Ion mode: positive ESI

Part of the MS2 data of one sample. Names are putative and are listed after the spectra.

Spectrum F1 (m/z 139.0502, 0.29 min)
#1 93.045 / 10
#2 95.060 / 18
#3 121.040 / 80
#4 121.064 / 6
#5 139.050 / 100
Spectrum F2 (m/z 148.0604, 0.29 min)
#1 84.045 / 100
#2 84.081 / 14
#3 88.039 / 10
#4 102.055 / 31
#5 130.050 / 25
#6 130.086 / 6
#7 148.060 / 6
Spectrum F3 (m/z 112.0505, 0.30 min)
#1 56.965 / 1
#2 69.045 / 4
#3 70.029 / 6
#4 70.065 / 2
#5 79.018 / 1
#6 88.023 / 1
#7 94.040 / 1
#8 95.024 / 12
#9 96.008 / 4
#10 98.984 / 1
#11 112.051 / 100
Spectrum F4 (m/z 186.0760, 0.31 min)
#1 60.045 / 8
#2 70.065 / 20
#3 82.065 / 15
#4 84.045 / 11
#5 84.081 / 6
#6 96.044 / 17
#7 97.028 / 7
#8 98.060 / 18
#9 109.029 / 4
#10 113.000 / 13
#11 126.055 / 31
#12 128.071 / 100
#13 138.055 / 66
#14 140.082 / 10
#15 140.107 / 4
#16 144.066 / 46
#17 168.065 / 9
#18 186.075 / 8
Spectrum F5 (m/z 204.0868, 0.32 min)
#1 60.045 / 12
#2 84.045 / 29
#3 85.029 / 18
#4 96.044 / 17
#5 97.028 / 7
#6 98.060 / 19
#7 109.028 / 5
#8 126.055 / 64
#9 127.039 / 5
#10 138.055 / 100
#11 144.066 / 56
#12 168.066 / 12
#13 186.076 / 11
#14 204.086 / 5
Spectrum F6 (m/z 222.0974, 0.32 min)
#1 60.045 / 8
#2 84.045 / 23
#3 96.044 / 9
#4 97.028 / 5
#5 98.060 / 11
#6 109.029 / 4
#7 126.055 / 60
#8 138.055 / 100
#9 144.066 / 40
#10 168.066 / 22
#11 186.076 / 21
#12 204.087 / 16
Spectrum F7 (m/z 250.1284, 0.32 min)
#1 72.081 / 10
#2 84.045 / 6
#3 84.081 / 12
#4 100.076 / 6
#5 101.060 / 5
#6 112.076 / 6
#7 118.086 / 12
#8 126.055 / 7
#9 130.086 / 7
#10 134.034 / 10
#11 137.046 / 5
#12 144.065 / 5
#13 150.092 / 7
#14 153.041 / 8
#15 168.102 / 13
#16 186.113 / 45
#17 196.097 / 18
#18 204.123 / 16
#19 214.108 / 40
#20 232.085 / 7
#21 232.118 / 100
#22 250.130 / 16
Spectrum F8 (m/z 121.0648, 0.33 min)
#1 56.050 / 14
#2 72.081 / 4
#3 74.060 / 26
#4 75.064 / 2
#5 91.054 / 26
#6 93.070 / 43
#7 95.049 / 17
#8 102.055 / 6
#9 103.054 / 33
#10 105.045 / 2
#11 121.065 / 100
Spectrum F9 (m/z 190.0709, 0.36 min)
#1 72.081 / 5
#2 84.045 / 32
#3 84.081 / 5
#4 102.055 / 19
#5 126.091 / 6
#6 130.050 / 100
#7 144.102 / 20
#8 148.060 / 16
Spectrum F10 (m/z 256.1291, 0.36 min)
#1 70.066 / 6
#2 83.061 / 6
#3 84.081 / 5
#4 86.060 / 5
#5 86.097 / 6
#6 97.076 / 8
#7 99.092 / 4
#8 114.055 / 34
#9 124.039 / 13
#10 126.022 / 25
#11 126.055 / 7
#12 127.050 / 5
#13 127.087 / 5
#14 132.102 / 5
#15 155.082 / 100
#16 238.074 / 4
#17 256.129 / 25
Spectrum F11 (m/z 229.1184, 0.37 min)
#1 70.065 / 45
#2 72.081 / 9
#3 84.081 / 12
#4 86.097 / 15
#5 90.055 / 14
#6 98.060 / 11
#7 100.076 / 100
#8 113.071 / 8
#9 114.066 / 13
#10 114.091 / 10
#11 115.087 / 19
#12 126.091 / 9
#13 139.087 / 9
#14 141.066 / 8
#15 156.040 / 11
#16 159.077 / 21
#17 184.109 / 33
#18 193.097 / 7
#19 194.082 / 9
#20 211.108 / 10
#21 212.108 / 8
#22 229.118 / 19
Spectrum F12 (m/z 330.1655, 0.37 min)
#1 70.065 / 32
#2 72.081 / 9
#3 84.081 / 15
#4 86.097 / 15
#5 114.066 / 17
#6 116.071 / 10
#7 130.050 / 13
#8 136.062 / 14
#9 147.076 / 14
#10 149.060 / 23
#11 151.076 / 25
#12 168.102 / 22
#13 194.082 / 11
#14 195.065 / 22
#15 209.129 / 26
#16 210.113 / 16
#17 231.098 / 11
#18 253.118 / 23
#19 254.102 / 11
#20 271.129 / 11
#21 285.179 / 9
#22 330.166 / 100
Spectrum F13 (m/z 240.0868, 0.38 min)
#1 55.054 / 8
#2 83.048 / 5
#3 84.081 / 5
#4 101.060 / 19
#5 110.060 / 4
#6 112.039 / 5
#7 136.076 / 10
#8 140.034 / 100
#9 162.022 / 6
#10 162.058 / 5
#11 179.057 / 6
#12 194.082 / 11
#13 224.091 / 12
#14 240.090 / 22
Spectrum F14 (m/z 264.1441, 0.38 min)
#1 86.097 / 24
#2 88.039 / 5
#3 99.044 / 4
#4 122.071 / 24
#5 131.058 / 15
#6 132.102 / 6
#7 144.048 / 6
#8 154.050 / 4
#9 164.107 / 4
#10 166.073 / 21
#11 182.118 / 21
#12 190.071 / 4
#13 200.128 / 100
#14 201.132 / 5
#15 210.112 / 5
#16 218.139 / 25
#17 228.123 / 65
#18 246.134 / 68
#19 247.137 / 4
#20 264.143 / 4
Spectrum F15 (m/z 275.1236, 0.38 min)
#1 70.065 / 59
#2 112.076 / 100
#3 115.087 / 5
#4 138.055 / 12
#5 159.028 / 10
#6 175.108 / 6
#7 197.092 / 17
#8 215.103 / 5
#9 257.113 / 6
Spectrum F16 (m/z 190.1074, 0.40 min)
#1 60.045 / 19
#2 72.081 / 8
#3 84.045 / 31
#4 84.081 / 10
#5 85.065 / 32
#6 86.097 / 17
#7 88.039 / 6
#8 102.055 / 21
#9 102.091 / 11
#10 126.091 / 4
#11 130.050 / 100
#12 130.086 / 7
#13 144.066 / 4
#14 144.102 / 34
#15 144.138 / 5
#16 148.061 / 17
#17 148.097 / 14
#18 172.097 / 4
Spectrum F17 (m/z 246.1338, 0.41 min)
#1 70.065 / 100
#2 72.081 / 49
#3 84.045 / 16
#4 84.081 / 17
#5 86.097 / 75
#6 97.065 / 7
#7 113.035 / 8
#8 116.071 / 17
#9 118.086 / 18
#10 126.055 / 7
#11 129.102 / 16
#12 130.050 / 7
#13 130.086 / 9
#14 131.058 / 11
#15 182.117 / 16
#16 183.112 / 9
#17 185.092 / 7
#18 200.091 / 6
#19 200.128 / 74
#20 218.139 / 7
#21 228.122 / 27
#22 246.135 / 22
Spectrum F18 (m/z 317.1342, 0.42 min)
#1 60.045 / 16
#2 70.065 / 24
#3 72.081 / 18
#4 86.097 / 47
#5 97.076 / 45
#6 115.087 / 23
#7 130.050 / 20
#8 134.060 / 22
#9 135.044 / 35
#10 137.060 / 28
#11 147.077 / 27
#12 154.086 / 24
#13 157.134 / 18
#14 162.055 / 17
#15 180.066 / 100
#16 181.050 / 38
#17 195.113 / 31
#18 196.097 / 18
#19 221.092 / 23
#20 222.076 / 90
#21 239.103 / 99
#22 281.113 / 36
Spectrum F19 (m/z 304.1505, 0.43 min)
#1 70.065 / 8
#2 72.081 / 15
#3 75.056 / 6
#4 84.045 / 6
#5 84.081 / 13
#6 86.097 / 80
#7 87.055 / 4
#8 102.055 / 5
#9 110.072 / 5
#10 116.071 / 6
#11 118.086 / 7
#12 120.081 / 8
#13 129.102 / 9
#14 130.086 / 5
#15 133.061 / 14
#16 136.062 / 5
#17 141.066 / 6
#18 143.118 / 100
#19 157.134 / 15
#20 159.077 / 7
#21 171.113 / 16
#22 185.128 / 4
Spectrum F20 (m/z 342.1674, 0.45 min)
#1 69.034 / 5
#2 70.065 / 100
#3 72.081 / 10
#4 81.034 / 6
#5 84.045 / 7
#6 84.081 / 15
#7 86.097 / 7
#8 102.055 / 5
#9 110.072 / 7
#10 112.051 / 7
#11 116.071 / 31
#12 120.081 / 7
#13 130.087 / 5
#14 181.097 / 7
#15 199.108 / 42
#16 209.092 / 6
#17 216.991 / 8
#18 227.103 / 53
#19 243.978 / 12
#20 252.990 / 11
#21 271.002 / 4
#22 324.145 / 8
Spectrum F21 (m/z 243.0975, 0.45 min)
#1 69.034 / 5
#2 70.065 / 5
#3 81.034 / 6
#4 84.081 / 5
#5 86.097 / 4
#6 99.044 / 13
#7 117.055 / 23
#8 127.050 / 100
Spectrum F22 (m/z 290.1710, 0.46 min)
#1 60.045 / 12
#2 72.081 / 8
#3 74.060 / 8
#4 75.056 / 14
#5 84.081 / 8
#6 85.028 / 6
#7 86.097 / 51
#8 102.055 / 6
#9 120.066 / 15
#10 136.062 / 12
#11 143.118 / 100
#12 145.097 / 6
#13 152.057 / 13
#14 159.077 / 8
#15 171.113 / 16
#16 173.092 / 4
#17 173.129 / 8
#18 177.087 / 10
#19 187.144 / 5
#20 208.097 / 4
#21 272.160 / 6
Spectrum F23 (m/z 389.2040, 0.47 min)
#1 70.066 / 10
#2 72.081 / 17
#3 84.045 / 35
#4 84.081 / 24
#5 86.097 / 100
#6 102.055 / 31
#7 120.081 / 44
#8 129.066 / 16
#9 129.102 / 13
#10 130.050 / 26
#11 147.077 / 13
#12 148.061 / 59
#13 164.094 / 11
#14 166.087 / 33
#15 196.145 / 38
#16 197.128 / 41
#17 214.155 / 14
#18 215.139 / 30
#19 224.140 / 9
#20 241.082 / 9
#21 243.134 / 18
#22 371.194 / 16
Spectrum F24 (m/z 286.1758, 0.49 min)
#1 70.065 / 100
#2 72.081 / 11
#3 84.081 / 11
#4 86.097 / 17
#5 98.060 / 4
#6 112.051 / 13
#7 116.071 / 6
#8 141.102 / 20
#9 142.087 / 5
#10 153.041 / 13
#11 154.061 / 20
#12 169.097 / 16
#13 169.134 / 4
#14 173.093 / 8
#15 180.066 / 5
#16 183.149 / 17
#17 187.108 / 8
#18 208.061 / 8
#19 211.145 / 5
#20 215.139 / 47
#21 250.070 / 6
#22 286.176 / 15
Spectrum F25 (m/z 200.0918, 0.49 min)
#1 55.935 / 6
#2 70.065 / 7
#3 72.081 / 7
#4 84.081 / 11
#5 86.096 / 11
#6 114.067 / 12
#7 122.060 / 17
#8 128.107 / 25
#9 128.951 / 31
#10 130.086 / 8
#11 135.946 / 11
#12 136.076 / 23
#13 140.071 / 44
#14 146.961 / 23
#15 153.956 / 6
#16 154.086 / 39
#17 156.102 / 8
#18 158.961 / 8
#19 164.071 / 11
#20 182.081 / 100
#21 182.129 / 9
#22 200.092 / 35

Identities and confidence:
F1 (139.0502): Level 2: Urocanic acid | C6H6N2O2 | [M+H]+ | [nH]1cnc(C=CC(=O)O)c1. (Azoles).
Annotated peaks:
- 93.045 C5H5N2+ loss of CH2O2
- 95.060 C5H7N2+ loss of CO2
- 121.040 C6H5N2O+ loss of H2O
- 139.050 C6H7N2O2+ (precursor)
F2 (148.0604): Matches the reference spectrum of glutamic acid. Formula C5H9NO4, ion [M+H]+, structure NC(CCC(=O)O)C(=O)O. Class: Carboxylic acids and derivatives.
Annotated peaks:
- 84.045 C4H6NO+ loss of CH2O2 + H2O
- 102.055 C4H8NO2+ loss of CH2O2
- 130.050 C5H8NO3+ loss of H2O
- 148.060 C5H10NO4+ (precursor)
F3 (112.0505): Ion C4H6N3O+, likely [M+H]+ of C4H5N3O; structure open. Likely class: Diazines.
Ranked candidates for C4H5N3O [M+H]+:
- Cytosine, N=c1ccnc(O)[nH]1 0.38
- Isocytosine, Nc1nc(=O)cc[nH]1 0.17
- 1,3-dihydro-1,3,5-triazepin-2-one, O=C1NC=CN=CN1 0.06
- something else 0.39
Annotated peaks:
- 69.045 C3H5N2+ loss of HNCO
- 70.029 C3H4NO+ loss of CH2N2
- 94.040 C4H4N3+ loss of H2O
- 95.024 C4H3N2O+ loss of NH3
- 112.051 C4H6N3O+ (precursor)
F4 (186.0760): Composition C8H12NO4+; not identified further. Possibly formed in the source. Estimated probability 1.00.
Annotated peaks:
- 60.045 C2H6NO+
- 70.065 C4H8N+
- 82.065 C5H8N+
- 84.045 C4H6NO+
- 84.081 C5H10N+
- 96.044 C5H6NO+ loss of C3H6O3
- 97.028 C5H5O2+ loss of C3H7NO2
- 98.060 C5H8NO+ loss of C3H4O3
- 109.029 C6H5O2+ loss of C2H7NO2
- 126.055 C6H8NO2+ loss of C2H4O2
- 128.071 C6H10NO2+ loss of C2H2O2
- 138.055 C7H8NO2+ loss of CH4O2
- 144.066 C6H10NO3+ loss of C2H2O
- 168.065 C8H10NO3+ loss of H2O
- 186.075 C8H12NO4+ (precursor)
F5 (204.0868): Composition C8H14NO5+; not identified further. Likely class: Organooxygen compounds. Possibly formed in the source.
Annotated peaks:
- 60.045 C2H6NO+
- 84.045 C4H6NO+
- 85.029 C4H5O2+
- 96.044 C5H6NO+
- 97.028 C5H5O2+
- 98.060 C5H8NO+
- 109.028 C6H5O2+ loss of C2H9NO3
- 126.055 C6H8NO2+ loss of C2H6O3
- 127.039 C6H7O3+ loss of C2H7NO2
- 138.055 C7H8NO2+ loss of CH6O3
- 144.066 C6H10NO3+ loss of C2H4O2
- 168.066 C8H10NO3+ loss of 2 H2O
- 186.076 C8H12NO4+ loss of H2O
- 204.086 C8H14NO5+ (precursor)
F6 (222.0974): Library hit: N-acetylglucosamine; C8H15NO6; [M+H]+; CC(=O)NC1C(O)OC(CO)C(O)C1O. The spectrum does not separate it from N-Acetyl-D-Mannosamine (CC(O)=NC(C=O)C(O)C(O)C(O)CO). Belongs to Organic oxygen compounds / Organooxygen compounds.
Annotated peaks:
- 60.045 C2H6NO+
- 84.045 C4H6NO+
- 96.044 C5H6NO+
- 97.028 C5H5O2+
- 98.060 C5H8NO+
- 109.029 C6H5O2+
- 126.055 C6H8NO2+ loss of C2H8O4
- 138.055 C7H8NO2+ loss of CH8O4
- 144.066 C6H10NO3+ loss of C2H6O3
- 168.066 C8H10NO3+ loss of 3 H2O
- 186.076 C8H12NO4+ loss of 2 H2O
- 204.087 C8H14NO5+ loss of H2O
F7 (250.1284): Ion C10H20NO6+, likely [M+H]+ of C10H19NO6; structure open. Estimated probability 0.91.
Ranked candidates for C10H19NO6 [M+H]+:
- CC(C)C(NCC1(O)OCC(O)C1O)C(=O)O (in silico) 0.12
- CC(C)C(NCC(=O)C(O)C(O)CO)C(=O)O 0.08
- something else 0.80
Annotated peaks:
- 72.081 C4H10N+
- 84.045 C4H6NO+
- 84.081 C5H10N+
- 100.076 C5H10NO+
- 101.060 C5H9O2+
- 112.076 C6H10NO+
- 118.086 C5H12NO2+
- 126.055 C6H8NO2+
- 130.086 C6H12NO2+
- 144.065 C6H10NO3+
- 150.092 C9H12NO+
- 168.102 C9H14NO2+ loss of CH6O4
- 186.113 C9H16NO3+ loss of CH2O2 + H2O
- 196.097 C10H14NO3+ loss of 3 H2O
- 204.123 C9H18NO4+ loss of CH2O2
- 214.108 C10H16NO4+ loss of 2 H2O
- 232.118 C10H18NO5+ loss of H2O
- 250.130 C10H20NO6+ (precursor)
F8 (121.0648): Composition C8H9O+; not identified further. Estimated probability 1.00.
Annotated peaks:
- 91.054 C7H7+ loss of CH2O
- 93.070 C7H9+ loss of CO
- 95.049 C6H7O+ loss of C2H2
- 103.054 C8H7+ loss of H2O
- 121.065 C8H9O+ (precursor)
F9 (190.0709): [M+H]+ of N-acetyl-dl-glutamic acid (C7H11NO5); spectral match. N(C(C)=O)C(CCC(=O)O)C(=O)O. Class: Organic acids and derivatives / Carboxylic acids and derivatives.
Annotated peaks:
- 72.081 C4H10N+
- 84.045 C4H6NO+
- 84.081 C5H10N+
- 102.055 C4H8NO2+ loss of C3H4O3
- 130.050 C5H8NO3+ loss of C2H4O2
- 148.060 C5H10NO4+ loss of C2H2O
F10 (256.1291): Composition C11H18N3O4+; not identified further. Likely class: Carboxylic acids and derivatives. Estimated probability 0.96.
Annotated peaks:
- 70.066 C4H8N+
- 83.061 C4H7N2+
- 84.081 C5H10N+
- 86.060 C4H8NO+
- 86.097 C5H12N+
- 97.076 C5H9N2+
- 99.092 C5H11N2+
- 114.055 C5H8NO2+
- 124.039 C6H6NO2+
- 126.055 C6H8NO2+
- 127.050 C5H7N2O2+
- 127.087 C6H11N2O+
- 132.102 C6H14NO2+
- 155.082 C7H11N2O2+
- 256.129 C11H18N3O4+ (precursor)
F11 (229.1184): Composition C10H17N2O4+; not identified further.
Annotated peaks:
- 70.065 C4H8N+
- 72.081 C4H10N+
- 84.081 C5H10N+
- 86.097 C5H12N+
- 90.055 C3H8NO2+
- 98.060 C5H8NO+
- 100.076 C5H10NO+
- 113.071 C5H9N2O+
- 114.091 C6H12NO+
- 115.087 C5H11N2O+
- 126.091 C7H12NO+
- 139.087 C7H11N2O+ loss of C3H6O3
- 141.066 C6H9N2O2+ loss of C4H8O2
- 159.077 C6H11N2O3+ loss of C4H6O
- 193.097 C10H13N2O2+ loss of 2 H2O
- 194.082 C10H12NO3+ loss of H2O + NH3
- 211.108 C10H15N2O3+ loss of H2O
- 229.118 C10H17N2O4+ (precursor)
F12 (330.1655): Ion formula probably C14H24N3O6+. Another ion of the same compound would help confirm this.
Annotated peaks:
- 70.065 C4H8N+
- 72.081 C4H10N+
- 84.081 C5H10N+
- 86.097 C5H12N+
- 114.066 C4H8N3O+
- 116.071 C5H10NO2+
- 130.050 C5H8NO3+
- 147.076 C5H11N2O3+
- 149.060 C9H9O2+
- 151.076 C9H11O2+
- 168.102 C9H14NO2+
- 194.082 C10H12NO3+
- 195.065 C10H11O4+
- 209.129 C11H17N2O2+
- 210.113 C11H16NO3+
- 231.098 C9H15N2O5+ loss of C5H9NO
- 253.118 C12H17N2O4+ loss of C2H7NO2
- 254.102 C12H16NO5+ loss of C2H8N2O
- 271.129 C12H19N2O5+ loss of C2H5NO
- 330.166 C14H24N3O6+ (precursor)
F13 (240.0868): Ion C11H14NO5+, likely [M+H]+ of C11H13NO5; structure open. Likely class: Pyridines and derivatives. Estimated probability 0.96.
Annotated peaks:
- 55.054 C4H7+
- 83.048 C5H7O+
- 84.081 C5H10N+
- 101.060 C5H9O2+
- 110.060 C6H8NO+
- 112.039 C5H6NO2+
- 136.076 C8H10NO+
- 140.034 C6H6NO3+
- 194.082 C10H12NO3+ loss of CH2O2
F14 (264.1441): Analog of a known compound (CC(C)CC(NC(C=O)C(O)C(O)C(O)CO)C(=O)O); mass difference -30.0106, -CH2O. (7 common, 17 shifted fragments) Likely C11H21NO6, observed as [M+H]+. The scaffold is a hypothesis.
Annotated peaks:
- 86.097 C5H12N+
- 88.039 C3H6NO2+
- 99.044 C5H7O2+
- 132.102 C6H14NO2+
- 164.107 C10H14NO+
- 182.118 C10H16NO2+ loss of CH6O4
- 190.071 C7H12NO5+ loss of C4H10O
- 200.128 C10H18NO3+ loss of CH2O2 + H2O
- 210.112 C11H16NO3+ loss of 3 H2O
- 218.139 C10H20NO4+ loss of CH2O2
- 228.123 C11H18NO4+ loss of 2 H2O
- 246.134 C11H20NO5+ loss of H2O
- 264.143 C11H22NO6+ (precursor)
F15 (275.1236): Ion C11H19N2O6+, likely [M+H]+ of C11H18N2O6; structure open. Likely class: Carboxylic acids and derivatives. Estimated probability 0.97.
Ranked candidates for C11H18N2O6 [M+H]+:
- CC(=O)NCCCC(NC(=O)CCC(=O)O)C(=O)O (in silico) 0.09
- CC(=O)NC(CCCNC(=O)CCC(=O)O)C(=O)O (in silico) 0.06
- something else 0.85
Annotated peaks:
- 70.065 C4H8N+
- 112.076 C6H10NO+
- 115.087 C5H11N2O+
- 138.055 C7H8NO2+
- 159.028 C6H7O5+
- 175.108 C7H15N2O3+
- 197.092 C9H13N2O3+ loss of C2H6O3
- 215.103 C9H15N2O4+ loss of C2H4O2
- 257.113 C11H17N2O5+ loss of H2O
F16 (190.1074): Composition C8H16NO4+; not identified further. Estimated probability 1.00.
Annotated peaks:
- 60.045 C2H6NO+
- 72.081 C4H10N+
- 84.045 C4H6NO+
- 84.081 C5H10N+
- 85.065 C5H9O+
- 86.097 C5H12N+
- 88.039 C3H6NO2+
- 102.055 C4H8NO2+ loss of C4H8O2
- 102.091 C5H12NO+ loss of C3H4O3
- 126.091 C7H12NO+ loss of CH2O2 + H2O
- 130.050 C5H8NO3+ loss of C3H8O
- 130.086 C6H12NO2+ loss of C2H4O2
- 144.066 C6H10NO3+ loss of C2H6O
- 144.102 C7H14NO2+ loss of CH2O2
- 148.061 C5H10NO4+ loss of C3H6
- 148.097 C6H14NO3+ loss of C2H2O
- 172.097 C8H14NO3+ loss of H2O
F17 (246.1338): Composition C11H20NO5+; not identified further. Likely class: Carboxylic acids and derivatives.
Annotated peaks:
- 70.065 C4H8N+
- 72.081 C4H10N+
- 84.045 C4H6NO+
- 84.081 C5H10N+
- 86.097 C5H12N+
- 97.065 C6H9O+
- 116.071 C5H10NO2+
- 118.086 C5H12NO2+
- 126.055 C6H8NO2+
- 130.050 C5H8NO3+
- 130.086 C6H12NO2+
- 182.117 C10H16NO2+ loss of CH2O2 + H2O
- 200.128 C10H18NO3+ loss of CH2O2
- 218.139 C10H20NO4+ loss of CO
- 246.135 C11H20NO5+ (precursor)
F18 (317.1342): Ion C13H21N2O7+, likely [M+H]+ of C13H20N2O7; structure open.
Ranked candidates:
- 5,7-Di-N-acetyl-legionaminic acid, CC(=O)NC(C(C)O)C1OC(O)(C(=O)O)CC(O)C1NC(C)=O as [M+H-H2O]+ 0.13
- CC(=O)NC(C(C)O)C1OC(C(=O)O)=CC(O)C1NC(C)=O as [M+H]+ (in silico) 0.10
- something else 0.77
Annotated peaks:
- 60.045 C2H6NO+
- 70.065 C4H8N+
- 72.081 C4H10N+
- 86.097 C5H12N+
- 97.076 C5H9N2+
- 115.087 C5H11N2O+
- 130.050 C5H8NO3+
- 134.060 C8H8NO+
- 135.044 C8H7O2+
- 137.060 C8H9O2+
- 147.077 C5H11N2O3+
- 154.086 C8H12NO2+
- 157.134 C8H17N2O+
- 162.055 C9H8NO2+
- 180.066 C9H10NO3+
- 181.050 C9H9O4+
- 195.113 C10H15N2O2+
- 196.097 C10H14NO3+
- 221.092 C11H13N2O3+ loss of C2H8O4
- 222.076 C11H12NO4+ loss of C2H9NO3
- 239.103 C11H15N2O4+ loss of C2H6O3
- 281.113 C13H17N2O5+ loss of 2 H2O
F19 (304.1505): Ion C12H22N3O6+, likely [M+H]+ of C12H21N3O6; structure open. Estimated probability 0.97.
Ranked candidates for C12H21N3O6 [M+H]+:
- Gly-Ile-Asp, CCC(C)C(NC(=O)CN)C(=O)NC(CC(=O)O)C(=O)O 0.09
- Gly-Leu-Asp, CC(C)CC(NC(=O)CN)C(=O)NC(CC(=O)O)C(=O)O 0.04
- something else 0.87
Annotated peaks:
- 70.065 C4H8N+
- 72.081 C4H10N+
- 75.056 C2H7N2O+
- 84.045 C4H6NO+
- 84.081 C5H10N+
- 86.097 C5H12N+
- 87.055 C3H7N2O+
- 102.055 C4H8NO2+
- 110.072 C5H8N3+
- 116.071 C5H10NO2+
- 118.086 C5H12NO2+
- 120.081 C8H10N+
- 129.102 C6H13N2O+
- 130.086 C6H12NO2+
- 133.061 C4H9N2O3+
- 141.066 C6H9N2O2+
- 143.118 C7H15N2O+
- 157.134 C8H17N2O+
- 159.077 C6H11N2O3+
- 171.113 C8H15N2O2+
- 185.128 C9H17N2O2+
F20 (342.1674): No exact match. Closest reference: Miridesap, O=C(O)C1CCCN1C(=O)CCCCC(=O)N1CCCC1C(=O)O ([M+H]+ 341.1707), shifted by +0.9952 (+N -CH). 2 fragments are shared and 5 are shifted. Ion C15H24N3O6+, neutral C15H23N3O6. The formula is firmer than the structure.
Annotated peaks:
- 70.065 C4H8N+
- 84.045 C4H6NO+
- 102.055 C4H8NO2+
- 116.071 C5H10NO2+
- 181.097 C9H13N2O2+
- 199.108 C9H15N2O3+
- 227.103 C10H15N2O4+
F21 (243.0975): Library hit: Thymidine; C10H14N2O5; [M+H]+; Cc1cn(C2CC(O)C(CO)O2)c(=O)[nH]c1=O. A positional isomer or stereoisomer could give the same spectrum. Class: Nucleosides, nucleotides, and analogues / Pyrimidine nucleosides.
Annotated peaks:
- 69.034 C4H5O+
- 81.034 C5H5O+
- 99.044 C5H7O2+
- 117.055 C5H9O3+
- 127.050 C5H7N2O2+
F22 (290.1710): Ion C12H24N3O5+, likely [M+H]+ of C12H23N3O5; structure open.
Annotated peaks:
- 60.045 C2H6NO+
- 72.081 C4H10N+
- 74.060 C3H8NO+
- 75.056 C2H7N2O+
- 84.081 C5H10N+
- 85.028 C4H5O2+
- 86.097 C5H12N+
- 102.055 C4H8NO2+
- 120.066 C4H10NO3+
- 143.118 C7H15N2O+
- 145.097 C6H13N2O2+
- 159.077 C6H11N2O3+
- 171.113 C8H15N2O2+
- 173.092 C7H13N2O3+
- 173.129 C8H17N2O2+
- 177.087 C6H13N2O4+
- 187.144 C9H19N2O2+
- 208.097 C11H14NO3+ loss of CH10N2O2
- 272.160 C12H22N3O4+ loss of H2O
F23 (389.2040): Ion C16H29N4O7+, likely [M+H]+ of C16H28N4O7; structure open. Likely class: Polypeptides. Estimated probability 0.96.
Annotated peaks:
- 70.066 C4H8N+
- 72.081 C4H10N+
- 84.045 C4H6NO+
- 84.081 C5H10N+
- 86.097 C5H12N+
- 102.055 C4H8NO2+
- 120.081 C8H10N+
- 129.066 C5H9N2O2+
- 129.102 C6H13N2O+
- 130.050 C5H8NO3+
- 147.077 C5H11N2O3+
- 148.061 C5H10NO4+
- 164.094 C9H12N2O+•
- 166.087 C9H12NO2+
- 196.145 C10H18N3O+
- 197.128 C10H17N2O2+
- 214.155 C10H20N3O2+
- 215.139 C10H19N2O3+
- 224.140 C11H18N3O2+
- 241.082 C10H13N2O5+
- 243.134 C11H19N2O4+
- 371.194 C16H27N4O6+ loss of H2O
F24 (286.1758): Ion C13H24N3O4+, likely [M+H]+ of C13H23N3O4; structure open.
Annotated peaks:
- 70.065 C4H8N+
- 72.081 C4H10N+
- 84.081 C5H10N+
- 86.097 C5H12N+
- 98.060 C5H8NO+
- 112.051 C4H6N3O+
- 116.071 C5H10NO2+
- 141.102 C7H13N2O+
- 142.087 C7H12NO2+
- 154.061 C6H8N3O2+
- 169.097 C8H13N2O2+
- 169.134 C9H17N2O+
- 173.093 C7H13N2O3+
- 183.149 C10H19N2O+
- 187.108 C8H15N2O3+ loss of C5H9NO
- 211.145 C11H19N2O2+ loss of C2H5NO2
- 215.139 C10H19N2O3+ loss of C3H5NO
- 286.176 C13H24N3O4+ (precursor)
F25 (200.0918): Ion C9H14NO4+, likely [M+H]+ of C9H13NO4; structure open. Estimated probability 0.73.
Annotated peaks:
- 70.065 C4H8N+
- 72.081 C4H10N+
- 84.081 C5H10N+
- 86.096 C5H12N+
- 122.060 C7H8NO+ loss of C2H6O3
- 128.107 C7H14NO+ loss of C2O3
- 130.086 C6H12NO2+ loss of C3H2O2
- 136.076 C8H10NO+ loss of CH2O2 + H2O
- 140.071 C7H10NO2+ loss of C2H4O2
- 154.086 C8H12NO2+ loss of CH2O2
- 156.102 C8H14NO2+ loss of CO2
- 164.071 C9H10NO2+ loss of 2 H2O
- 182.081 C9H12NO3+ loss of H2O
- 200.092 C9H14NO4+ (precursor)
